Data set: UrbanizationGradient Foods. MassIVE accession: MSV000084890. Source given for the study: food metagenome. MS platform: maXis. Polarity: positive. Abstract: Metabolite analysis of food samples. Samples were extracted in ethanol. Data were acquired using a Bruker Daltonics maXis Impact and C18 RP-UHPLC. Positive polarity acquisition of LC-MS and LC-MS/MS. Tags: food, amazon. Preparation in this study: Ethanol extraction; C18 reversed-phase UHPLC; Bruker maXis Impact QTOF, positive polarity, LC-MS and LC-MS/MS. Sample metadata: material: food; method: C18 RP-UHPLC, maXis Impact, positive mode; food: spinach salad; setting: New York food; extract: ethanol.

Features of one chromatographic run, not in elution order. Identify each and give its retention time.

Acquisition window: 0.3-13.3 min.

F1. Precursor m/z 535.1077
344.052(0.173) [C17H12O8+•]
345.054(0.035)
359.076(1.000) [C18H15O8+]
360.079(0.201)
361.082(0.036)
535.108(0.028) [precursor]
Which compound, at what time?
C24H23O14+; most likely C24H22O14 as [M+H]+. No structure assigned. Class: Flavonoids. Observed at 4.7 min.
Candidates for C24H22O14 [M+H]+, with the chance of each: COc1cc(-c2oc3cc4c(c(O)c3c(=O)c2OC)OCO4)ccc1OC1OC(C(=O)O)C(O)C(O)C1O: 13%; something else: 87%

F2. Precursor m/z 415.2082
219.098(1.000) [C11H16NaO3+]
220.102(0.142)
237.108(0.204) [C11H18NaO4+]
238.113(0.034)
Identity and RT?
The ion is C22H32NaO6+. Class: Pyrans. Observed at 3.7 min.

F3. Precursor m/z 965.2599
127.038(0.044) [C6H7O3+]
177.054(1.000) [C10H9O3+]
178.057(0.092)
195.066(0.053)
261.074(0.025)
321.098(0.210) [C16H17O7+]
322.097(0.024)
333.060(0.562) [C16H13O8+]
334.064(0.104)
339.108(0.629) [C16H19O8+]
340.109(0.113)
341.115(0.027)
What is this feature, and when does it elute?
The ion is C43H49O25+. Observed at 3.9 min.

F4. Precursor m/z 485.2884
85.102(0.020)
95.084(0.021)
98.985(0.059)
155.011(0.100)
173.018(0.039)
239.237(0.032) [C16H31O+]
247.056(0.023) [C6H16O8P+]
313.273(1.000) [C19H37O3+]
314.280(0.259)
315.280(0.021)
Identity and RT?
C22H45O9P, seen as [M+H]+: LPG 16:0. Observed at 7.1 min.

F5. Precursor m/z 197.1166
79.054(0.065) [C6H7+]
91.054(0.279) [C7H7+]
93.070(0.116) [C7H9+]
95.049(0.070) [C6H7O+]
105.070(0.654) [C8H9+]
106.073(0.064)
107.085(0.319) [C8H11+]
108.088(0.055)
109.064(0.047) [C7H9O+]
109.100(0.047) [C8H13+]
117.069(0.143) [C9H9+]
118.077(0.056)
119.083(0.064)
123.041(0.048)
131.085(0.127) [C10H11+]
133.101(1.000) [C10H13+]
134.105(0.136)
135.115(0.106)
146.071(0.157) [C10H10O+•]
161.095(0.245) [C11H13O+]
179.106(0.311) [C11H15O2+]
197.115(0.064) [precursor]
What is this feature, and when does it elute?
C11H16O3, seen as [M+H]+. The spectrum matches Loliolide, CC1(C)CC(O)CC2(C)OC(=O)C=C12 (MSI level 2). Observed at 3.7 min.

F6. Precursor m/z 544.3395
86.096(0.041) [C5H12N+]
104.107(0.270) [C5H14NO+]
105.111(0.034)
125.001(0.073)
184.073(1.000) [C5H15NO4P+]
185.077(0.055)
261.227(0.023)
333.152(0.052)
337.271(0.021)
483.250(0.120)
484.251(0.036)
526.324(0.026)
527.349(0.025)
541.332(0.023)
542.319(0.021)
544.344(0.180)
Identity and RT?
[M+H]+ of LPC 20:4, C28H50NO7P (rule-based lipid annotation). Observed at 6.9 min.

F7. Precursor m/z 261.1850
91.052(0.029)
93.069(0.055) [C7H9+]
105.070(0.181) [C8H9+]
107.085(0.115) [C8H11+]
119.085(0.053) [C9H11+]
121.065(0.056) [C8H9O+]
121.101(0.031)
128.059(0.027)
131.085(0.054) [C10H11+]
133.064(0.051) [C9H9O+]
133.101(0.169) [C10H13+]
135.116(0.042) [C10H15+]
143.086(0.056) [C11H11+]
146.073(0.080)
147.078(0.081)
147.115(0.078) [C11H15+]
149.132(0.032)
160.085(0.052)
161.095(1.000) [C11H13O+]
162.099(0.127)
175.110(0.109) [C12H15O+]
231.174(0.098) [C16H23O+]
What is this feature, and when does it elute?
The ion is C17H25O2+. Observed at 6.9 min.

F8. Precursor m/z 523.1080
297.039(0.021)
314.041(0.043)
317.029(0.021)
331.044(0.049) [C16H11O8+]
332.052(0.113) [C16H12O8+•]
347.075(1.000) [C17H15O8+]
348.079(0.206)
349.081(0.028)
523.108(0.037) [precursor]
What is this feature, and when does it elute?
C23H23O14+; most likely C23H22O14 as [M+H]+. No structure assigned. Class: Flavonoids. Observed at 4.2 min.
Candidates for C23H22O14 [M+H]+, with the chance of each: Spinatoside, COc1c(O)cc2oc(-c3ccc(OC4OC(C(=O)O)C(O)C(O)C4O)c(O)c3)c(OC)c(=O)c2c1O: 10%; COc1c(O)cc2oc(-c3ccc(O)c(OC4OC(C(=O)O)C(O)C(O)C4O)c3)c(OC)c(=O)c2c1O: 4%; something else: 86%

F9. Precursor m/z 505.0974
314.042(0.149) [C16H10O7+•]
315.044(0.023)
329.065(1.000) [C17H13O7+]
330.069(0.195)
331.068(0.023)
505.098(0.040) [precursor]
What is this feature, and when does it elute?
C23H21O13+; most likely C23H20O13 as [M+H]+. No structure assigned. Observed at 4.7 min.

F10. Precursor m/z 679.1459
203.024(0.019)
219.015(0.024)
245.038(0.028)
333.060(0.078) [C16H13O8+]
334.065(0.026)
347.093(0.465) [C12H20NaO10+]
348.101(0.077)
349.102(0.020)
354.035(0.038)
355.041(0.068) [C16H12NaO8+]
449.037(0.017)
679.147(1.000) [precursor]
Identity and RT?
C28H32NaO18+; most likely C28H32O18 as [M+Na]+. No structure assigned. Class: Flavonoids. Observed at 3.6 min.

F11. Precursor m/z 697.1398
177.054(0.127) [C10H9O3+]
232.072(0.027)
260.067(0.419) [C14H12O5+•]
261.072(0.098)
271.061(0.026)
291.090(0.022)
299.054(0.024)
330.037(0.037)
335.074(0.031)
345.060(1.000) [C17H13O8+]
346.063(0.205)
347.067(0.031)
353.088(0.064) [C16H17O9+]
What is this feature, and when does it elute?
The ion is C33H29O17+. Observed at 5.4 min.

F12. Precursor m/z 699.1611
177.054(0.110) [C10H9O3+]
205.051(0.022)
232.074(0.024)
260.068(0.470) [C14H12O5+•]
261.071(0.074)
273.074(0.031)
289.066(0.023)
291.085(0.024)
317.061(0.020)
331.047(0.021)
332.052(0.031)
335.071(0.034)
347.076(1.000) [C17H15O8+]
348.079(0.288)
349.082(0.035)
353.086(0.080) [C16H17O9+]
Annotation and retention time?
The ion is C33H31O17+. Observed at 5.1 min.

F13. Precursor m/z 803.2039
127.039(0.050) [C6H7O3+]
147.043(1.000) [C9H7O2+]
148.047(0.079)
165.055(0.038)
291.087(0.068) [C15H15O6+]
309.096(0.173) [C15H17O7+]
333.060(0.460) [C16H13O8+]
334.064(0.082)
345.059(0.036)
Annotation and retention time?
The ion is C37H39O20+. Class: Flavonoids. Observed at 4.0 min.

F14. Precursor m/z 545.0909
297.036(0.037)
314.042(0.065)
315.040(0.038)
331.044(0.066) [C16H11O8+]
332.053(0.141) [C16H12O8+•]
333.058(0.038)
347.076(1.000) [C17H15O8+]
348.082(0.226)
354.036(0.053)
369.058(0.631) [C17H14NaO8+]
370.059(0.115)
403.035(0.091)
421.045(0.289)
422.048(0.062)
424.030(0.062)
439.054(0.519)
440.064(0.096)
441.048(0.044)
443.053(0.037)
463.042(0.047)
491.054(0.036)
545.088(0.110) [precursor]
What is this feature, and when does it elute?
C23H22NaO14+; most likely C23H22O14 as [M+Na]+. No structure assigned. This ion alone may not settle the call. Observed at 4.2 min.

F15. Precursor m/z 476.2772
95.085(0.086) [C7H11+]
98.984(0.074) [H4O4P+]
109.099(0.066)
121.099(0.104)
135.115(0.144) [C10H15+]
145.099(0.071)
173.134(0.058)
216.060(0.056)
304.266(0.179)
305.263(0.080)
335.257(1.000) [C21H35O3+]
336.261(0.224)
337.257(0.054)
Which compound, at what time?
[M+H]+ of LPE 18:3, C23H42NO7P (rule-based lipid annotation). Double-bond position and branching are not determined. Observed at 6.5 min.

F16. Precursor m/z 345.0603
137.025(0.049)
228.039(0.021)
256.037(0.047)
257.042(0.030)
273.036(0.060) [C14H9O6+]
274.045(0.042)
301.036(0.023)
302.038(0.078)
329.027(0.054) [C16H9O8+]
330.036(1.000) [C16H10O8+•]
331.039(0.175)
332.042(0.030)
345.060(0.454) [precursor]
What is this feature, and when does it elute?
C17H13O8+; most likely C17H12O8 as [M+H]+. No structure assigned. Observed at 5.3 min.
Candidates for C17H12O8 [M+H]+, with the chance of each: 5,3',4'-Trihydroxy-3-methoxy-6,7-methylenedioxyflavone, COc1c(-c2ccc(O)c(O)c2)oc2cc3c(c(O)c2c1=O)OCO3: 48%; Wharangin, COc1c(-c2ccc(O)c(O)c2)oc2c3c(cc(O)c2c1=O)OCO3: 6%; something else: 46%

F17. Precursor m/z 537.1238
303.050(0.021)
328.057(0.050)
331.044(0.053) [C16H11O8+]
345.061(0.031)
346.068(0.115) [C17H14O8+•]
361.092(1.000) [C18H17O8+]
362.094(0.209)
363.098(0.031)
537.124(0.027) [precursor]
Identity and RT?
C24H25O14+; most likely C24H24O14 as [M+H]+. No structure assigned. Observed at 4.4 min.

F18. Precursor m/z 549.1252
198.149(0.031)
330.039(0.076)
331.038(0.036)
345.060(1.000) [C17H13O8+]
346.064(0.153)
347.071(0.029)
400.254(0.064)
547.323(0.229)
Identity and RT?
C25H25O14+; most likely C25H24O14 as [M+H]+. No structure assigned. Observed at 5.3 min.
Candidates for C25H24O14 [M+H]+, with the chance of each: COc1cc2c(=O)oc3c(OC)c(OC4OC(CO)C(O)C(O)C4OC(C)=O)cc4c(=O)oc(c1OC)c2c34: 11%; COc1cc2c(=O)oc3c(OC)c(OC4OC(COC(C)=O)C(O)C(O)C4O)cc4c(=O)oc(c1OC)c2c34 (in silico): 3%; something else: 86%

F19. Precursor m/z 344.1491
117.032(0.216) [C8H5O+]
119.047(0.086)
134.038(0.044)
145.027(0.729) [C9H5O2+]
146.032(0.074)
149.059(0.112) [C9H9O2+]
151.074(0.313) [C9H11O2+]
152.075(0.042)
177.054(1.000) [C10H9O3+]
178.058(0.113)
Which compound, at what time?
Putatively n-feruloyl-3-methoxytyramine (C19H21NO5, [M+H]+): COc1cc(C=CC(O)=NCCc2ccc(O)c(OC)c2)ccc1O. Observed at 4.5 min.

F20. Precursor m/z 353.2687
81.070(0.333) [C6H9+]
93.069(0.317) [C7H9+]
95.085(0.440) [C7H11+]
107.085(0.393) [C8H11+]
109.101(0.382) [C8H13+]
119.085(0.152) [C9H11+]
121.101(0.416) [C9H13+]
123.116(0.148) [C9H15+]
131.085(0.277) [C10H11+]
133.101(0.255) [C10H13+]
135.116(0.456) [C10H15+]
145.101(0.220) [C11H13+]
147.116(0.138) [C11H15+]
149.131(0.396) [C11H17+]
159.117(0.220) [C12H15+]
161.131(0.135) [C12H17+]
163.146(0.189) [C12H19+]
173.132(0.229) [C13H17+]
187.147(0.133) [C14H19+]
243.211(0.198) [C18H27+]
261.221(1.000) [C18H29O+]
262.225(0.118)
What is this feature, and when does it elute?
Lipid MG 18:3 (C21H36O4, [M+H]+); chains and positions are not fixed. Observed at 6.9 min.

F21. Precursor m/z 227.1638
83.050(0.116) [C5H7O+]
91.053(0.077) [C7H7+]
93.070(0.213) [C7H9+]
95.085(0.071) [C7H11+]
97.065(0.129) [C6H9O+]
105.069(0.129) [C8H9+]
107.085(0.210) [C8H11+]
109.064(0.095) [C7H9O+]
111.044(0.711) [C6H7O2+]
111.079(0.059) [C7H11O+]
112.047(0.068)
121.065(0.060) [C8H9O+]
125.059(1.000) [C7H9O2+]
126.062(0.070)
130.077(0.072)
135.080(0.308)
135.117(0.299) [C10H15+]
138.066(0.131) [C8H10O2+•]
145.101(0.238) [C11H13+]
153.128(0.083) [C10H17O+]
163.112(0.119) [C11H15O+]
181.122(0.537) [C11H17O2+]
Which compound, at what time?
C13H23O3+; most likely C13H22O3 as [M+H]+. No structure assigned. Observed at 6.8 min.

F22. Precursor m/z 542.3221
86.098(0.046)
104.106(0.293) [C5H14NO+]
124.999(0.060)
146.980(0.048) [C2H5NaO4P+]
184.073(1.000)
185.074(0.056)
258.108(0.033)
337.271(0.036)
483.246(0.305) [C23H41NaO7P+]
484.253(0.094)
526.330(0.052)
539.309(0.023)
542.326(0.038) [precursor]
Which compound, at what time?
The ion is C26H50NNaO7P+. Observed at 6.8 min.
